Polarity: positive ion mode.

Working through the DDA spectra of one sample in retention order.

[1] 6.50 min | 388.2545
• 89.0598 / 100 C4H9O2+ (piece *CCOCCO)
• 133.0859 / 70 C6H13O3+ (piece *CCOCCOCCO)
• 371.2275 / 24 C16H35O9+
• 177.1122 / 20 C8H17O4+ (piece *CCOCCOCCOCCO)
• 283.1743 / 4
• 327.2014 / 4
• 221.1382 / 3
• 87.0440 / 3
Interpretation: C16H34O9, seen as [M+NH4]+; assigned to Octaethylene glycol, OCCOCCOCCOCCOCCOCCOCCOCCO.
Structure candidates for C16H34O9 [M+NH4]+, most likely first: Octaethylene glycol, OCCOCCOCCOCCOCCOCCOCCOCCO (91%); not listed (9%)

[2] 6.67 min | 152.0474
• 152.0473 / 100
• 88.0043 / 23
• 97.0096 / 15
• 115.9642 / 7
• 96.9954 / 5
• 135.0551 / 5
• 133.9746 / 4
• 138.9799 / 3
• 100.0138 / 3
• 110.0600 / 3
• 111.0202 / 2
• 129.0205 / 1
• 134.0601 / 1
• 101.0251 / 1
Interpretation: No annotation.

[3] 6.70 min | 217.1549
• 156.1384 / 100 C9H18NO+
• 217.1548 / 82 C10H21N2O3+ precursor
• 89.0346 / 51 C2H5N2O2+
• 85.0397 / 44 C3H5N2O+
• 139.1117 / 31 C9H15O+
• 93.0699 / 19 C7H9+
• 138.1277 / 18 C9H16N+
• 121.1011 / 16 C9H13+
• 128.1433 / 16 C8H18N+
• 83.0493 / 16 C5H7O+
• 199.1440 / 16 C10H19N2O2+
• 95.0855 / 12 C7H11+
• 79.0544 / 10 C6H7+
• 112.0393 / 9 C5H6NO2+
Interpretation: C10H21N2O3+; most likely C10H20N2O3 as [M+H]+. No structure assigned.

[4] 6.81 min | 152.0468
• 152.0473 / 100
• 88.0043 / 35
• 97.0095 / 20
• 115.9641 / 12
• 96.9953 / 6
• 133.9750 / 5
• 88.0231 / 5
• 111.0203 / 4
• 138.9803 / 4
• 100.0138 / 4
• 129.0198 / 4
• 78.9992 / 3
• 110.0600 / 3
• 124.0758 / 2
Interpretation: Unknown.

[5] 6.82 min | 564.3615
• 89.0597 / 100 C4H9O2+ (piece *CCOCCO)
• 133.0860 / 72 C6H13O3+ (piece *CCOCCOCCO)
• 177.1122 / 18 C8H17O4+ (piece *CCOCCOCCOCCO)
• 547.3310 / 12 C24H51O13+
• 87.0441 / 11 C4H7O2+
• 131.0702 / 4 C6H11O3+
Interpretation: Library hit: dodecaethylene glycol; C24H50O13; [M+NH4]+; OCCOCCOCCOCCOCCOCCOCCOCCOCCOCCOCCOCCO.

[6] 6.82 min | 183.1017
• 123.0804 / 100 C8H11O+
• 95.0855 / 45 C7H11+
• 113.9637 / 45
• 119.0855 / 40 C9H11+
• 81.0701 / 24 C6H9+
• 147.0805 / 22 C10H11O+
• 131.9742 / 20
• 137.0960 / 17 C9H13O+
• 165.0910 / 14 C10H13O2+
• 125.0596 / 10 C7H9O2+
• 93.0700 / 9 C7H9+
• 95.0491 / 9 C6H7O+
• 123.0442 / 8 C7H7O2+
• 159.9694 / 8
Interpretation: Composition C10H15O3+; not identified further.

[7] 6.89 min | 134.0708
• 134.0712 / 100 C7H8N3+ precursor
• 93.0448 / 37 C5H5N2+
• 90.0007 / 10
• 107.0602 / 9 C6H7N2+
• 99.0060 / 9
• 115.9640 / 8
• 117.0445 / 8 C7H5N2+
• 92.9492 / 4
• 106.0652 / 4
• 79.0180 / 3
• 100.0060 / 3
• 79.0546 / 3 C6H7+
• 80.0498 / 3 C5H6N+
• 91.0003 / 3
Interpretation: Composition C7H8N3+; not identified further.

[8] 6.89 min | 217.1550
• 156.1385 / 100 C9H18NO+
• 217.1551 / 85 C10H21N2O3+ precursor
• 89.0346 / 66 C2H5N2O2+
• 139.1119 / 31 C9H15O+
• 121.1010 / 20 C9H13+
• 93.0699 / 19 C7H9+
• 138.1277 / 17 C9H16N+
• 83.0492 / 15 C5H7O+
• 79.0544 / 14 C6H7+
• 128.1434 / 13 C8H18N+
• 95.0854 / 13 C7H11+
• 85.0398 / 8 C3H5N2O+
• 81.0701 / 8 C6H9+
• 87.0555 / 8 C3H7N2O+
Interpretation: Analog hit: prima-1 | O=C1C2CCN(CC2)C1(CO)CO | [M+NH4]+ | delta +14.0157 | +CH2. Likely C10H17NO3, observed as [M+NH4]+. Treat the relationship as a lead only.

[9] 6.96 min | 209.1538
• 99.0804 / 100 C6H11O+
• 99.0441 / 71 C5H7O2+
• 153.0910 / 61 C9H13O2+
• 127.0753 / 41 C7H11O2+
• 133.1012 / 41 C10H13+
• 109.1012 / 40 C8H13+
• 93.0699 / 36 C7H9+
• 209.1528 / 30 C13H21O2+ precursor
• 173.1326 / 29 C13H17+
• 151.1118 / 27 C10H15O+
• 111.0804 / 20 C7H11O+
• 191.1431 / 19 C13H19O+
• 107.0856 / 18 C8H11+
• 109.0647 / 16 C7H9O+
Interpretation: Composition C13H21O2+; not identified further.

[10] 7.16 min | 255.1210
• 255.1203 / 100 C11H20NaO5+ precursor
• 181.0836 / 85 C8H14NaO3+
• 123.0416 / 57 C5H8NaO2+
• 213.9233 / 32
• 197.0794 / 11 C8H14NaO4+
• 210.1043 / 6
• 231.9347 / 5
• 226.9129 / 5
• 237.1116 / 4
• 149.0950 / 4
• 95.0854 / 4 C7H11+
• 83.0857 / 4 C6H11+
• 121.1017 / 4 C9H13+
• 219.1370 / 4
Interpretation: C11H20NaO5+; most likely C11H20O5 as [M+Na]+. No structure assigned.

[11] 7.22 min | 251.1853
• 117.0910 / 100 C6H13O2+
• 175.1326 / 15 C9H19O3+
• 251.1844 / 14 C12H27O5+ precursor
• 210.1107 / 11
• 201.0433 / 6
• 99.0803 / 5 C6H11O+
Interpretation: C12H27O5+; most likely C12H26O5 as [M+H]+. No structure assigned. Class: Organooxygen compounds.
Structure candidates for C12H26O5 [M+H]+, most likely first: CC(O)COCC(C)OC(C)COCC(C)O (29%); Tetrapropylene glycol, CC(O)COC(C)COC(C)COC(C)CO (18%); CC(O)COC(C)COCC(C)OCC(C)O (17%); 1-[2-[2-(2-hydroxypropoxy)propoxy]propoxy]propan-2-ol, CC(O)COCC(C)OCC(C)OCC(C)O (9%); 3-[3-[3-(3-hydroxypropoxy)propoxy]propoxy]propan-1-ol, OCCCOCCCOCCCOCCCO (9%); not listed (18%)

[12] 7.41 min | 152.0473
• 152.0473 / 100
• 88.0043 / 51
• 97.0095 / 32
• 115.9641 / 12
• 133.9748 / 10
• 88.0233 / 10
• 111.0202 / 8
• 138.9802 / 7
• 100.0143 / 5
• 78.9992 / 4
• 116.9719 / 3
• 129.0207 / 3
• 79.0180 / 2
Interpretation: No annotation.

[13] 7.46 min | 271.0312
• 156.0114 / 100 C6H6NO2S+ (piece *S(=O)(=O)c1ccc(N)cc1)
• 108.0443 / 34 C6H6NO+
• 92.0494 / 14 C6H6N+ (piece *c1ccc(N)cc1)
• 271.0314 / 13 C9H11N4O2S2+ precursor
• 116.0277 / 5 C3H6N3S+
• 110.0600 / 4 C6H8NO+
Interpretation: Putatively sulfamethizole (C9H10N4O2S2, [M+H]+): Cc1nnc(NS(=O)(=O)c2ccc(N)cc2)s1

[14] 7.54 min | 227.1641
• 109.1012 / 100 C8H13+
• 127.1118 / 36 C8H15O+
• 151.1119 / 34 C10H15O+
• 123.0804 / 28 C8H11O+
• 209.1537 / 26 C13H21O2+
• 149.1326 / 13 C11H17+
• 125.0961 / 13 C8H13O+
• 133.1012 / 13 C10H13+
• 191.1430 / 12 C13H19O+
• 99.0805 / 11 C6H11O+
• 99.0440 / 9 C5H7O2+
• 107.0856 / 9 C8H11+
• 173.1324 / 9 C13H17+
• 121.1012 / 9 C9H13+
Interpretation: C13H23O3+; most likely C13H22O3 as [M+H]+. No structure assigned.
Structure candidates for C13H22O3 [M+H]+, most likely first: 6,6-dimethyl-2,5,10-undecanetrione, CC(=O)CCCC(C)(C)C(=O)CCC(C)=O (10%); not listed (90%)

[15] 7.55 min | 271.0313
• 156.0113 / 100 C6H6NO2S+ (piece *S(=O)(=O)c1ccc(N)cc1)
• 108.0443 / 34 C6H6NO+
• 92.0494 / 22 C6H6N+ (piece *c1ccc(N)cc1)
• 271.0314 / 12 C9H11N4O2S2+ precursor
• 116.0276 / 4 C3H6N3S+
Interpretation: Putatively sulfamethizole (C9H10N4O2S2, [M+H]+): Cc1nnc(NS(=O)(=O)c2ccc(N)cc2)s1

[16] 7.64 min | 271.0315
• 156.0114 / 100 C6H6NO2S+ (piece *S(=O)(=O)c1ccc(N)cc1)
• 108.0444 / 32 C6H6NO+
• 92.0494 / 17 C6H6N+ (piece *c1ccc(N)cc1)
• 271.0315 / 14 C9H11N4O2S2+ precursor
• 116.0277 / 4 C3H6N3S+
• 110.0600 / 3 C6H8NO+
Interpretation: sulfamethizole, C9H10N4O2S2, [M+H]+, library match (level 2). SMILES c1cc(S(=O)(=O)Nc2nnc(C)s2)ccc1N

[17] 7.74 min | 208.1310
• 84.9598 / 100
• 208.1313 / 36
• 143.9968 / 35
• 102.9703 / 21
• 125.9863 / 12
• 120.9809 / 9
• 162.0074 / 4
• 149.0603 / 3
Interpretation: No annotation.

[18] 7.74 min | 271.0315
• 156.0114 / 100 C6H6NO2S+ (piece *S(=O)(=O)c1ccc(N)cc1)
• 108.0444 / 35 C6H6NO+
• 92.0495 / 14 C6H6N+ (piece *c1ccc(N)cc1)
• 271.0316 / 13 C9H11N4O2S2+ precursor
• 110.0600 / 4 C6H8NO+
• 116.0277 / 4 C3H6N3S+
Interpretation: sulfamethizole, C9H10N4O2S2, [M+H]+, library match (level 2). SMILES Cc1nnc(NS(=O)(=O)c2ccc(N)cc2)s1

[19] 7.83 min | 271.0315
• 156.0114 / 100 C6H6NO2S+ (piece *S(=O)(=O)c1ccc(N)cc1)
• 108.0444 / 33 C6H6NO+
• 92.0495 / 14 C6H6N+ (piece *c1ccc(N)cc1)
• 271.0315 / 13 C9H11N4O2S2+ precursor
• 116.0277 / 4 C3H6N3S+
• 110.0601 / 4 C6H8NO+
Interpretation: sulfamethizole, C9H10N4O2S2, [M+H]+, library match (level 2). SMILES Cc1nnc(NS(=O)(=O)c2ccc(N)cc2)s1

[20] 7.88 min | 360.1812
• 163.0754 / 100 C10H11O2+
• 105.0336 / 54 C7H5O+
• 293.0137 / 20
• 219.1744 / 5 C15H23O+
• 149.0603 / 4 C9H9O2+
• 86.0964 / 4
• 109.8465 / 4
• 113.0594 / 4
• 301.1223 / 3
Interpretation: Composition C20H26NO5+; not identified further.

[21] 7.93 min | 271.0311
• 156.0114 / 100 C6H6NO2S+ (piece *S(=O)(=O)c1ccc(N)cc1)
• 108.0443 / 33 C6H6NO+
• 271.0316 / 14 C9H11N4O2S2+ precursor
• 92.0494 / 13 C6H6N+ (piece *c1ccc(N)cc1)
• 116.0277 / 5 C3H6N3S+
• 110.0600 / 4 C6H8NO+
Interpretation: Level 2: sulfamethizole | C9H10N4O2S2 | [M+H]+ | Cc1nnc(NS(=O)(=O)c2ccc(N)cc2)s1

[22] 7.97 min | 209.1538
• 99.0440 / 100 C5H7O2+
• 133.1012 / 93 C10H13+
• 153.0910 / 72 C9H13O2+
• 93.0699 / 52 C7H9+
• 173.1326 / 37 C13H17+
• 209.1524 / 34 C13H21O2+ precursor
• 163.1482 / 33 C12H19+
• 151.1120 / 32 C10H15O+
• 131.0856 / 32 C10H11+
• 81.0700 / 31 C6H9+
• 107.0855 / 30 C8H11+
• 191.1429 / 30 C13H19O+
• 105.0699 / 28 C8H9+
• 111.0805 / 25 C7H11O+
Interpretation: Composition C13H21O2+; not identified further.

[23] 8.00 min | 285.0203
• 156.0113 / 100 C6H6NO2S+ (piece *S(=O)(=O)c1ccc(N)cc1)
• 108.0443 / 36 C6H6NO+
• 285.0202 / 16 C10H10ClN4O2S+ precursor
• 92.0494 / 16 C6H6N+ (piece *c1ccc(N)cc1)
• 130.0167 / 5 C4H5ClN3+ (piece *Nc1ccc(Cl)nn1)
• 110.0600 / 4 C6H8NO+
Interpretation: [M+H]+ of Sulfachloropyridazine (C10H9ClN4O2S); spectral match. Nc1ccc(S(=O)(=O)Nc2ccc(Cl)nn2)cc1

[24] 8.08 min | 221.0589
• 221.0589 / 100 C10H10ClN4+ precursor
• 186.0899 / 45 C10H10N4+•
• 185.0821 / 16 C10H9N4+
• 108.0681 / 4
• 107.0603 / 2
• 169.0635 / 1
Interpretation: C10H10ClN4+; most likely C10H9ClN4 as [M+H]+. No structure assigned.
Structure candidates for C10H9ClN4 [M+H]+, most likely first: 4-N-(6-chloropyridazin-3-yl)benzene-1,4-diamine, Nc1ccc(Nc2ccc(Cl)nn2)cc1 (15%); 4-N-(5-chloropyrimidin-2-yl)benzene-1,4-diamine, Nc1ccc(Nc2ncc(Cl)cn2)cc1 (4%); Nc1ccc(Nc2nccc(Cl)n2)cc1 (in silico) (3%); not listed (78%)

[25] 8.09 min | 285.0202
• 156.0114 / 100 C6H6NO2S+ (piece *S(=O)(=O)c1ccc(N)cc1)
• 108.0444 / 34 C6H6NO+
• 92.0494 / 22 C6H6N+ (piece *c1ccc(N)cc1)
• 285.0202 / 17 C10H10ClN4O2S+ precursor
• 130.0167 / 5 C4H5ClN3+ (piece *Nc1ccc(Cl)nn1)
Interpretation: Neutral formula C10H9ClN4O2S ([M+H]+); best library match Sulfachloropyridazine, SMILES Nc1ccc(S(=O)(=O)Nc2ccc(Cl)nn2)cc1. Regioisomers cannot be ruled out by MS2.

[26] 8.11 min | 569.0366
• 156.0114 / 100
• 285.0203 / 69
• 108.0444 / 21 C6H6NO+
• 92.0494 / 8 C6H6N+
Interpretation: Composition C20H19Cl2N8O4S2+; not identified further.

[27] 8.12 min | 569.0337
• 156.0114 / 100
• 285.0204 / 70
• 108.0443 / 22 C6H6NO+
• 92.0494 / 8 C6H6N+
Interpretation: Composition C20H19Cl2N8O4S2+; not identified further. Class: Benzene and substituted derivatives.

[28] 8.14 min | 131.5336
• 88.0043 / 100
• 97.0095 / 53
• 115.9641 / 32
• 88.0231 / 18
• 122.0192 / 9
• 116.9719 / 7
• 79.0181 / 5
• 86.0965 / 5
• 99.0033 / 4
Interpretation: Unknown.

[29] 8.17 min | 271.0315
• 156.0114 / 100 C6H6NO2S+ (piece *S(=O)(=O)c1ccc(N)cc1)
• 108.0443 / 36 C6H6NO+
• 92.0494 / 15 C6H6N+ (piece *c1ccc(N)cc1)
• 271.0313 / 14 C9H11N4O2S2+ precursor
• 110.0601 / 5 C6H8NO+
• 116.0277 / 4 C3H6N3S+
Interpretation: C9H10N4O2S2, seen as [M+H]+. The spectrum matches sulfamethizole, Cc1nnc(NS(=O)(=O)c2ccc(N)cc2)s1 (MSI level 2).

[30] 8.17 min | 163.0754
• 105.0335 / 100 C7H5O+
• 139.9821 / 31
• 163.0753 / 28 C10H11O2+ precursor
• 116.9663 / 12
• 140.0299 / 8
• 84.9597 / 5
• 119.0686 / 5
• 80.9452 / 5
• 131.0491 / 4 C9H7O+
• 99.0440 / 4
• 95.0489 / 3
• 107.0857 / 3
Interpretation: Composition C10H11O2+; not identified further.
Structure candidates, most likely first: 3-hydroxypropyl benzoate, O=C(OCCCO)c1ccccc1 as [M+H-H2O]+ (5%); Benzoylacetone, CC(=O)CC(=O)c1ccccc1 as [M+H]+ (5%); Allyl benzoate, C=CCOC(=O)c1ccccc1 as [M+H]+ (4%); not listed (86%)

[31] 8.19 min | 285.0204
• 156.0113 / 100 C6H6NO2S+ (piece *S(=O)(=O)c1ccc(N)cc1)
• 108.0443 / 36 C6H6NO+
• 285.0202 / 17 C10H10ClN4O2S+ precursor
• 92.0494 / 15 C6H6N+ (piece *c1ccc(N)cc1)
• 130.0166 / 5 C4H5ClN3+ (piece *Nc1ccc(Cl)nn1)
• 110.0599 / 4 C6H8NO+
Interpretation: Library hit: Sulfachloropyridazine; C10H9ClN4O2S; [M+H]+; Nc1ccc(S(=O)(=O)Nc2ccc(Cl)nn2)cc1. Isomers are not excluded.

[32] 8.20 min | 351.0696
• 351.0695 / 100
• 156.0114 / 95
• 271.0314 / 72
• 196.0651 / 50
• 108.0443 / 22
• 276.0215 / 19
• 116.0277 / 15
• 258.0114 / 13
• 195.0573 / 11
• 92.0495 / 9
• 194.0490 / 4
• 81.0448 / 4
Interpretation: Unassigned.

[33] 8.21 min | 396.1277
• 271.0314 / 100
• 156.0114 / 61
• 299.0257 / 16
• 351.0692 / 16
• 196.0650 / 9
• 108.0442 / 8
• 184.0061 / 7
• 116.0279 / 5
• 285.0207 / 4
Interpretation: Unassigned.
